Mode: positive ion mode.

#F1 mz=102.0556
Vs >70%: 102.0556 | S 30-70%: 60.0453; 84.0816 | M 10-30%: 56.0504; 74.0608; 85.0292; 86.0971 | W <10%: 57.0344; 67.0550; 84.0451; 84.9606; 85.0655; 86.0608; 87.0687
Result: Ion formula C4H8NO2+; adduct and structure open. tR 3.6 min.
Peaks: 102.0556 precursor; 85.0292 C4H5O2+ (loss of NH3); 84.0451 C4H6NO+ (loss of H2O); 74.0608 C3H8NO+ (loss of CO); 60.0453 C2H6NO+ (loss of C2H2O); 57.0344 C3H5O+ (loss of CH3NO); 56.0504 C3H6N+ (loss of CH2O2)

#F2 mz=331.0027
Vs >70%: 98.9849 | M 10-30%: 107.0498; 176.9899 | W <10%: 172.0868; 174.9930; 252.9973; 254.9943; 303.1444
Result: No confident match or formula. tR 3.5 min.

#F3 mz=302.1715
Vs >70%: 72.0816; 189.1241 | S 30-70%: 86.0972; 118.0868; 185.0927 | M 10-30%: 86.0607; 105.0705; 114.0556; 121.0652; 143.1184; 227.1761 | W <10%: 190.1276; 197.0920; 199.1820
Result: Likely formula C13H23N3O5 ([M+H]+, ion C13H24N3O5+). tR 3.6 min.
Possible structures for C13H23N3O5 [M+H]+ (probability): CC(=O)NC(C)C(=O)NC(C)C(=O)NC(C(=O)O)C(C)C (in silico) (21%); not listed (79%)
Peaks: 227.1761 C12H23N2O2+ (loss of CHNO3); 199.1820 C11H23N2O+; 189.1241 C8H17N2O3+; 185.0927 C8H13N2O3+; 143.1184 C7H15N2O+; 121.0652 C8H9O+; 118.0868 C5H12NO2+; 114.0556 C5H8NO2+; 105.0705 C8H9+; 86.0972 C5H12N+; 86.0607 C4H8NO+; 72.0816 C4H10N+

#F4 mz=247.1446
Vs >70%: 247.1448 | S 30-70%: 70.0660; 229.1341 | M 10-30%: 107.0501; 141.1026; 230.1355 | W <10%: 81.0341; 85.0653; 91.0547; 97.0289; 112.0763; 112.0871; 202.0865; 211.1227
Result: Ion formula C14H19N2O2+; adduct and structure open. tR 3.4 min.
Peaks: 247.1448 precursor; 229.1341 C14H17N2O+ (loss of H2O); 202.0865 C12H12NO2+ (loss of C2H7N); 141.1026 C7H13N2O+; 112.0763 C6H10NO+; 107.0501 C7H7O+; 97.0289 C5H5O2+; 91.0547 C7H7+; 85.0653 C5H9O+; 81.0341 C5H5O+; 70.0660 C4H8N+

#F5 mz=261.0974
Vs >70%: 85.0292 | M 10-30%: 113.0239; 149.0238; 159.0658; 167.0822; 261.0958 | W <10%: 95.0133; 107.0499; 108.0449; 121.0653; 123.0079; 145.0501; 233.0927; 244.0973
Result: Ion formula C11H17O7+; adduct and structure open. tR 4.0 min.
Peaks: 261.0958 precursor; 159.0658 C7H11O4+; 149.0238 C8H5O3+; 145.0501 C6H9O4+; 121.0653 C8H9O+; 113.0239 C5H5O3+; 107.0499 C7H7O+; 95.0133 C5H3O2+; 85.0292 C4H5O2+

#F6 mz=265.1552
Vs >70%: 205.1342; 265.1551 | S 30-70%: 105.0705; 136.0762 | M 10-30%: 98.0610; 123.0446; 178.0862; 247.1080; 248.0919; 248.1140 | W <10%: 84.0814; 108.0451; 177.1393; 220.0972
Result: Ion formula C14H21N2O3+; adduct and structure open. tR 3.7 min.
Peaks: 265.1551 precursor; 220.0972 C12H14NO3+ (loss of C2H7N); 205.1342 C12H17N2O+ (loss of C2H4O2); 177.1393 C11H17N2+ (loss of C3H4O3); 136.0762 C8H10NO+; 123.0446 C7H7O2+; 108.0451 C6H6NO+; 105.0705 C8H9+; 98.0610 C5H8NO+; 84.0814 C5H10N+

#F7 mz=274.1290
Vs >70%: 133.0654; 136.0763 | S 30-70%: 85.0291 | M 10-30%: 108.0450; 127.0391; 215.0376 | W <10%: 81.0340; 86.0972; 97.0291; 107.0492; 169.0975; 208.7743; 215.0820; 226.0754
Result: Ion formula C12H20NO6+; adduct and structure open. tR 3.4 min.
Peaks: 133.0654 C9H9O+; 127.0391 C6H7O3+; 107.0492 C7H7O+; 97.0291 C5H5O2+; 85.0291 C4H5O2+; 81.0340 C5H5O+

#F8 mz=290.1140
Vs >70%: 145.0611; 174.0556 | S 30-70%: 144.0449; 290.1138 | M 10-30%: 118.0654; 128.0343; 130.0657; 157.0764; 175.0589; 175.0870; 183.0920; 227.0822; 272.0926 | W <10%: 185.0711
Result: Likely formula C14H15N3O4 ([M+H]+, ion C14H16N3O4+). Class: Carboxylic acids and derivatives. tR 3.9 min.
Peaks: 290.1138 precursor; 227.0822 C13H11N2O2+ (loss of CH5NO2); 185.0711 C11H9N2O+; 183.0920 C12H11N2+; 175.0870 C10H11N2O+; 174.0556 C10H8NO2+; 157.0764 C10H9N2+; 145.0611 C5H9N2O3+; 144.0449 C9H6NO+; 130.0657 C9H8N+; 128.0343 C5H6NO3+; 118.0654 C8H8N+

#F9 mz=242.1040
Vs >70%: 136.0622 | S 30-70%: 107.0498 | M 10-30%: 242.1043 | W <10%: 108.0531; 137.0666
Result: Likely formula C12H11N5O ([M+H]+, ion C12H12N5O+). Class: Imidazopyrimidines. tR 3.7 min.
Peaks: 242.1043 precursor; 136.0622 C5H6N5+; 107.0498 C7H7O+

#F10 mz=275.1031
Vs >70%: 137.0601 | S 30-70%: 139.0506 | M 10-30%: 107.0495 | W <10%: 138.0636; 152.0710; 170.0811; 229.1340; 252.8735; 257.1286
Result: Likely formula C14H14N2O4 ([M+H]+, ion C14H15N2O4+). tR 3.8 min.
Peaks: 170.0811 C8H12NO3+; 139.0506 C6H7N2O2+; 137.0601 C8H9O2+; 107.0495 C7H7O+

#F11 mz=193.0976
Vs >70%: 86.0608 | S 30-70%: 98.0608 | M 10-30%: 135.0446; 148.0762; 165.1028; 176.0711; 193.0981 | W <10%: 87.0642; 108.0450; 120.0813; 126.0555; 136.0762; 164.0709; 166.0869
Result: Ion formula C10H13N2O2+; adduct and structure open. tR 3.4 min.
Peaks: 193.0981 precursor; 176.0711 C10H10NO2+ (loss of NH3); 166.0869 C9H12NO2+ (loss of HCN); 165.1028 C9H13N2O+ (loss of CO); 164.0709 C9H10NO2+ (loss of CH3N); 148.0762 C9H10NO+ (loss of CH3NO); 136.0762 C8H10NO+ (loss of C2H3NO); 135.0446 C8H7O2+ (loss of C2H6N2); 126.0555 C6H8NO2+ (loss of C4H5N); 120.0813 C8H10N+ (loss of C2H3NO2); 108.0450 C6H6NO+ (loss of C4H7NO); 98.0608 C5H8NO+ (loss of C5H5NO); 86.0608 C4H8NO+

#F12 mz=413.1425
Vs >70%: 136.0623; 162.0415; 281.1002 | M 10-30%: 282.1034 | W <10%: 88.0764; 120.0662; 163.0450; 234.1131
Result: C15H20N6O8, [M+H]+: N6-Threonylcarbamoyladenosine or an isomer (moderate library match). CC(O)C(NC(=O)Nc1ncnc2c1ncn2C1OC(CO)C(O)C1O)C(=O)O. tR 3.4 min.
Peaks: 136.0623 C5H6N5+; 120.0662 C4H10NO3+

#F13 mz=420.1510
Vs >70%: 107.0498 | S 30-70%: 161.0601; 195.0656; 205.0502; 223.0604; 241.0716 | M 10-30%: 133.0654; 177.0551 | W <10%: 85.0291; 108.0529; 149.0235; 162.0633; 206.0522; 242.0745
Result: Likely formula C17H22O11 ([M+NH4]+, ion C17H26NO11+). tR 3.7 min.
Peaks: 241.0716 C11H13O6+; 223.0604 C11H11O5+; 205.0502 C11H9O4+; 195.0656 C10H11O4+; 177.0551 C10H9O3+; 161.0601 C10H9O2+; 149.0235 C8H5O3+; 133.0654 C9H9O+; 107.0498 C7H7O+; 85.0291 C4H5O2+

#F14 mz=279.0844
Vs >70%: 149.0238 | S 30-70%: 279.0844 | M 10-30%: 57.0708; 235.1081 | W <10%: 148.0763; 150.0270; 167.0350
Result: Ion formula C12H16NaO6+; adduct and structure open. This ion alone may not settle the call. tR 3.4 min.
Peaks: 279.0844 precursor; 149.0238 C8H5O3+; 57.0708 C4H9+

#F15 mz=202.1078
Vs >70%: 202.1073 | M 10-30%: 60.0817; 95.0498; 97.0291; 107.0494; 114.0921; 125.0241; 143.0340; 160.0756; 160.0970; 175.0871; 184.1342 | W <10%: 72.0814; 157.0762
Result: Ion formula C9H16NO4+; adduct and structure open. tR 3.5 min.
Peaks: 202.1073 precursor; 160.0970 C7H14NO3+ (loss of C2H2O); 143.0340 C6H7O4+ (loss of C3H9N); 125.0241 C6H5O3+ (loss of C3H11NO); 114.0921 C6H12NO+ (loss of C3H4O3); 107.0494 C7H7O+ (loss of C2H9NO3); 97.0291 C5H5O2+; 95.0498 C6H7O+; 72.0814 C4H10N+; 60.0817 C3H10N+

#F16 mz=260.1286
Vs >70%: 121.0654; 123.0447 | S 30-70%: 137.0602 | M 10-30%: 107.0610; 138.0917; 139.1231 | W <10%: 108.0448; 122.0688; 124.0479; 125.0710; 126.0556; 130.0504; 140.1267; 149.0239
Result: Likely formula C15H17NO3 ([M+H]+, ion C15H18NO3+). tR 3.7 min.
Possible structures for C15H17NO3 [M+H]+ (probability): Norbelladine, Oc1ccc(CCNCc2ccc(O)c(O)c2)cc1 (11%); not listed (89%)
Peaks: 149.0239 C8H5O3+; 138.0917 C8H12NO+; 137.0602 C8H9O2+; 130.0504 C5H8NO3+; 123.0447 C7H7O2+; 121.0654 C8H9O+; 108.0448 C6H6NO+

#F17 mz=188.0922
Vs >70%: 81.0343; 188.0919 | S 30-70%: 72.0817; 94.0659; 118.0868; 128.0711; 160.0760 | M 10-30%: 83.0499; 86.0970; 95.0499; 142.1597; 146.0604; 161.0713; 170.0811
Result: Ion formula C8H14NO4+; adduct and structure open. tR 3.7 min.
Peaks: 188.0919 precursor; 170.0811 C8H12NO3+ (loss of H2O); 128.0711 C6H10NO2+ (loss of C2H4O2); 118.0868 C5H12NO2+ (loss of C3H2O2); 95.0499 C6H7O+ (loss of C2H7NO3); 94.0659 C6H8N+ (loss of C2H6O4); 86.0970 C5H12N+; 83.0499 C5H7O+; 81.0343 C5H5O+; 72.0817 C4H10N+

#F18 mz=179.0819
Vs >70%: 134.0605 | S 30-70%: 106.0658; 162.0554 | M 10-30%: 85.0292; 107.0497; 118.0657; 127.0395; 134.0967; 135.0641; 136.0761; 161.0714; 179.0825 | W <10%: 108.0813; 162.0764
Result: Ion formula C9H11N2O2+; adduct and structure open. tR 3.6 min.
Peaks: 179.0825 precursor; 162.0554 C9H8NO2+ (loss of NH3); 161.0714 C9H9N2O+ (loss of H2O); 136.0761 C8H10NO+ (loss of HNCO); 134.0605 C8H8NO+ (loss of CH3NO); 118.0657 C8H8N+ (loss of CH3NO2); 108.0813 C7H10N+ (loss of C2HNO2); 107.0497 C7H7O+ (loss of C2H4N2O); 106.0658 C7H8N+ (loss of C2H3NO2); 85.0292 C4H5O2+ (loss of C5H6N2)

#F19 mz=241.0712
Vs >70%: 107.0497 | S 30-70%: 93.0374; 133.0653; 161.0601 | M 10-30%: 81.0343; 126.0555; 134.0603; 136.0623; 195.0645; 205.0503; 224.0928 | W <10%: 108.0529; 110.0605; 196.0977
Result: Likely formula C11H12O6 ([M+H]+, ion C11H13O6+). tR 3.5 min.
Peaks: 205.0503 C11H9O4+ (loss of 2 H2O); 161.0601 C10H9O2+ (loss of CH4O4); 133.0653 C9H9O+; 107.0497 C7H7O+; 81.0343 C5H5O+

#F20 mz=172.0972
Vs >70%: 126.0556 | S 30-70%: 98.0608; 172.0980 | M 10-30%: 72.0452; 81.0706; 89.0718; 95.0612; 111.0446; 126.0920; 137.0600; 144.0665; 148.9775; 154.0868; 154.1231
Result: Ion formula C8H14NO3+; adduct and structure open. tR 3.3 min.
Peaks: 172.0980 precursor; 154.0868 C8H12NO2+ (loss of H2O); 144.0665 C6H10NO3+ (loss of C2H4); 137.0600 C8H9O2+ (loss of H2O + NH3); 126.0920 C7H12NO+ (loss of CH2O2); 126.0556 C6H8NO2+ (loss of C2H6O); 111.0446 C6H7O2+ (loss of C2H7NO); 98.0608 C5H8NO+ (loss of C3H6O2); 81.0706 C6H9+ (loss of C2H5NO3); 72.0452 C3H6NO+

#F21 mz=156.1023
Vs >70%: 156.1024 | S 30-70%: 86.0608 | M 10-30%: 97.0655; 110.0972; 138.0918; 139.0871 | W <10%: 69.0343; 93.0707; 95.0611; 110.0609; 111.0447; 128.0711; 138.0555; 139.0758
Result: Ion formula C8H14NO2+; adduct and structure open. tR 3.4 min.
Peaks: 156.1024 precursor; 139.0758 C8H11O2+ (loss of NH3); 138.0918 C8H12NO+ (loss of H2O); 128.0711 C6H10NO2+ (loss of C2H4); 111.0447 C6H7O2+ (loss of C2H7N); 110.0972 C7H12N+ (loss of CH2O2); 110.0609 C6H8NO+ (loss of C2H6O); 97.0655 C6H9O+ (loss of C2H5NO); 93.0707 C7H9+ (loss of CH5NO2); 86.0608 C4H8NO+ (loss of C4H6O); 69.0343 C4H5O+ (loss of C4H9NO)

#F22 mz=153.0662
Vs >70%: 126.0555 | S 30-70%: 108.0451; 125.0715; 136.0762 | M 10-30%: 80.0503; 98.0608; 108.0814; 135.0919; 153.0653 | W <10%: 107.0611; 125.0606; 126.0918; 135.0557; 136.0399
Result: Ion formula C7H9N2O2+; adduct and structure open. tR 3.9 min.
Peaks: 153.0653 precursor; 136.0399 C7H6NO2+ (loss of NH3); 135.0557 C7H7N2O+ (loss of H2O); 126.0555 C6H8NO2+ (loss of HCN); 125.0715 C6H9N2O+ (loss of CO); 108.0451 C6H6NO+ (loss of CH3NO); 107.0611 C6H7N2+ (loss of CH2O2); 98.0608 C5H8NO+ (loss of C2HNO); 80.0503 C5H6N+ (loss of C2H3NO2)

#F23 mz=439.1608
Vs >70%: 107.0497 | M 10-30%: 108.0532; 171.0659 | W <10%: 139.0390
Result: Likely formula C21H26O10 ([M+H]+, ion C21H27O10+). tR 3.9 min.
Peaks: 171.0659 C8H11O4+; 139.0390 C7H7O3+; 107.0497 C7H7O+

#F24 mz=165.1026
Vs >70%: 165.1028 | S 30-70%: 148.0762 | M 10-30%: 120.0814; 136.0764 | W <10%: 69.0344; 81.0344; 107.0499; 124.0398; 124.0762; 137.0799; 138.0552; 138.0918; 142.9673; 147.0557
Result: Ion formula C9H13N2O+; adduct and structure open. tR 3.3 min.
Peaks: 165.1028 precursor; 148.0762 C9H10NO+ (loss of NH3); 138.0918 C8H12NO+ (loss of HCN); 136.0764 C8H10NO+ (loss of CH3N); 124.0762 C7H10NO+ (loss of C2H3N); 120.0814 C8H10N+ (loss of CH3NO); 107.0499 C7H7O+ (loss of C2H6N2); 81.0344 C5H5O+ (loss of C4H8N2); 69.0344 C4H5O+ (loss of C5H8N2)

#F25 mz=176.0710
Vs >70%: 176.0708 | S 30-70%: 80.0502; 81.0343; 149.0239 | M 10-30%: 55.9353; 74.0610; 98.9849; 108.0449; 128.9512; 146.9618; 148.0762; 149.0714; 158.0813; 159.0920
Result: Ion formula C10H10NO2+; adduct and structure open. This ion alone may not settle the call. tR 3.4 min.
Peaks: 176.0708 precursor; 148.0762 C9H10NO+ (loss of CO); 108.0449 C6H6NO+ (loss of C4H4O); 81.0343 C5H5O+ (loss of C5H5NO); 80.0502 C5H6N+ (loss of C5H4O2)

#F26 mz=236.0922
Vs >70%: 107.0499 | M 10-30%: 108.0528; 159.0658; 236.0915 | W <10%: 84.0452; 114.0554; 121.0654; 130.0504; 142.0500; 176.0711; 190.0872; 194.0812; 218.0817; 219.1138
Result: Ion formula C12H14NO4+; adduct and structure open. tR 3.6 min.
Peaks: 236.0915 precursor; 218.0817 C12H12NO3+ (loss of H2O); 190.0872 C11H12NO2+ (loss of CH2O2); 176.0711 C10H10NO2+ (loss of C2H4O2); 159.0658 C7H11O4+ (loss of C5H3N); 142.0500 C6H8NO3+ (loss of C6H6O); 130.0504 C5H8NO3+; 121.0654 C8H9O+; 114.0554 C5H8NO2+; 107.0499 C7H7O+; 84.0452 C4H6NO+

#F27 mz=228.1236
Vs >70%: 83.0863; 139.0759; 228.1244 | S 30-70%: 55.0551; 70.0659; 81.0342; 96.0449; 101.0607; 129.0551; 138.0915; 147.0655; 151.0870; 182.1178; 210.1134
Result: Ion formula C11H18NO4+; adduct and structure open. tR 3.9 min.
Peaks: 228.1244 precursor; 210.1134 C11H16NO3+ (loss of H2O); 182.1178 C10H16NO2+ (loss of CH2O2); 147.0655 C6H11O4+ (loss of C5H7N); 139.0759 C8H11O2+ (loss of C3H7NO2); 138.0915 C8H12NO+ (loss of C3H6O3); 129.0551 C6H9O3+ (loss of C5H9NO); 101.0607 C5H9O2+; 96.0449 C5H6NO+; 83.0863 C6H11+; 81.0342 C5H5O+; 70.0659 C4H8N+; 55.0551 C4H7+

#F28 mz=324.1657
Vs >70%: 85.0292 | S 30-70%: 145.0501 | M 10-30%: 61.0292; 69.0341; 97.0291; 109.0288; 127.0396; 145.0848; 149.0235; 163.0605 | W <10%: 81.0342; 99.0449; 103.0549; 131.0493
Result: Likely formula C13H22O8 ([M+NH4]+, ion C13H26NO8+). tR 4.0 min.
Peaks: 163.0605 C6H11O5+; 149.0235 C8H5O3+; 145.0501 C6H9O4+; 127.0396 C6H7O3+; 109.0288 C6H5O2+; 99.0449 C5H7O2+; 97.0291 C5H5O2+; 85.0292 C4H5O2+; 81.0342 C5H5O+; 69.0341 C4H5O+; 61.0292 C2H5O2+

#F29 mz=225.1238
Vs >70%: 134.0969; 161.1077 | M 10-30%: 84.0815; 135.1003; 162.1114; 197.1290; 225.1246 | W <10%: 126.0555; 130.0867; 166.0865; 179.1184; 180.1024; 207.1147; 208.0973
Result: Likely formula C11H16N2O3 ([M+H]+, ion C11H17N2O3+). Class: Carboxylic acids and derivatives. tR 3.9 min.
Possible structures for C11H16N2O3 [M+H]+ (probability): 2-amino-6-(2-formylpyrrol-1-yl)hexanoic acid, NC(CCCCn1cccc1C=O)C(=O)O (20%); O=CNC(CCCCn1cccc1)C(=O)O (in silico) (5%); not listed (75%)
Peaks: 225.1246 precursor; 208.0973 C11H14NO3+ (loss of NH3); 207.1147 C11H15N2O2+ (loss of H2O); 197.1290 C10H17N2O2+ (loss of CO); 180.1024 C10H14NO2+ (loss of CH3NO); 179.1184 C10H15N2O+ (loss of CH2O2); 166.0865 C9H12NO2+ (loss of C2H5NO); 161.1077 C10H13N2+ (loss of CH2O2 + H2O); 134.0969 C9H12N+ (loss of C2H5NO3); 130.0867 C6H12NO2+ (loss of C5H5NO); 126.0555 C6H8NO2+ (loss of C5H9NO); 84.0815 C5H10N+

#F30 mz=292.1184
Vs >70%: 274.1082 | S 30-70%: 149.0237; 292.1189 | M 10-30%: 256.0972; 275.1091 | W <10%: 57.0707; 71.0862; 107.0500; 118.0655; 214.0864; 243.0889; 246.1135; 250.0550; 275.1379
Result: Ion formula C15H18NO5+; adduct and structure open. tR 3.7 min.
Peaks: 292.1189 precursor; 274.1082 C15H16NO4+ (loss of H2O); 246.1135 C14H16NO3+ (loss of CH2O2); 149.0237 C8H5O3+; 107.0500 C7H7O+; 71.0862 C5H11+; 57.0707 C4H9+

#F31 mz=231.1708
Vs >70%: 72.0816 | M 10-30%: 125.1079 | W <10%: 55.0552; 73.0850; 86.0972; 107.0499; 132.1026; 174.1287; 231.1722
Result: Likely formula C11H22N2O3 ([M+H]+, ion C11H23N2O3+). Class: Carboxylic acids and derivatives. tR 3.4 min.
Possible structures for C11H22N2O3 [M+H]+ (probability): Valylleucine, CC(C)CC(NC(=O)C(N)C(C)C)C(=O)O (8%); ValylIsoleucine, CCC(C)C(NC(=O)C(N)C(C)C)C(=O)O (5%); not listed (87%)
Peaks: 231.1722 precursor; 132.1026 C6H14NO2+ (loss of C5H9NO); 125.1079 C7H13N2+; 107.0499 C7H7O+; 86.0972 C5H12N+; 72.0816 C4H10N+

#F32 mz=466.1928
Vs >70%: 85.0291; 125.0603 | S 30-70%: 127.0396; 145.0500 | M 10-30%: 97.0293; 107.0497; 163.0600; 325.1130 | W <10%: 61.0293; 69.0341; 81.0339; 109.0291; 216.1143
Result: Likely formula C19H28O12 ([M+NH4]+, ion C19H32NO12+). Class: Organooxygen compounds. tR 3.9 min.
Peaks: 163.0600 C6H11O5+; 145.0500 C6H9O4+; 127.0396 C6H7O3+; 125.0603 C7H9O2+; 109.0291 C6H5O2+; 107.0497 C7H7O+; 97.0293 C5H5O2+; 85.0291 C4H5O2+; 69.0341 C4H5O+

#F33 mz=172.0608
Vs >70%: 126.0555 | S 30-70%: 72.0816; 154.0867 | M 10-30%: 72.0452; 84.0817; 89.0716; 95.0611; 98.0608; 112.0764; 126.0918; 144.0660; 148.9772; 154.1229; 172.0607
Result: Ion formula C7H10NO4+; adduct and structure open. tR 3.3 min.
Peaks: 172.0607 precursor; 144.0660 C6H10NO3+ (loss of CO); 126.0555 C6H8NO2+ (loss of CH2O2); 98.0608 C5H8NO+ (loss of C2H2O3); 84.0817 C5H10N+ (loss of C2O4); 72.0816 C4H10N+ (loss of C3O4); 72.0452 C3H6NO+

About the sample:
Species: Cyrtopodium glutiniferum
MS platform: Q Exactive Plus
Preparation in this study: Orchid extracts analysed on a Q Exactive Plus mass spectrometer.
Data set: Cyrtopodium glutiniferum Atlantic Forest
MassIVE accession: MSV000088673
